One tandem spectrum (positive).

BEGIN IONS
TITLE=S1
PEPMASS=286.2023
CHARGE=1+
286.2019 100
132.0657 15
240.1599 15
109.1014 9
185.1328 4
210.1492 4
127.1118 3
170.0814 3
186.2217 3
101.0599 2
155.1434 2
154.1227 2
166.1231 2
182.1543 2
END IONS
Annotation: Composition C15H28NO4+; not identified further. RT = 264 s.
Fragment ions: 286.2019 = precursor; 240.1599 = C13H22NO3+ (loss of C2H6O); 210.1492 = C12H20NO2+ (loss of C3H8O2); 186.2217 = C12H28N+ (loss of C3O4); 185.1328 = C14H17+ (loss of CH11NO4); 182.1543 = C11H20NO+ (loss of C4H8O3); 170.0814 = C8H12NO3+ (loss of C7H16O); 166.1231 = C10H16NO+ (loss of C5H12O3); 155.1434 = C10H19O+ (loss of C5H9NO3); 154.1227 = C9H16NO+ (loss of C6H12O3); 132.0657 = C5H10NO3+ (loss of C10H18O); 127.1118 = C8H15O+ (loss of C7H13NO3); 109.1014 = C8H13+ (loss of C7H15NO4); 101.0599 = C5H9O2+ (loss of C10H19NO2)

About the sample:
Study organism: Homo sapiens
MS platform: Q Exactive
Run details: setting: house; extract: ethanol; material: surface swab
Title: Homechem LCMS data
Repository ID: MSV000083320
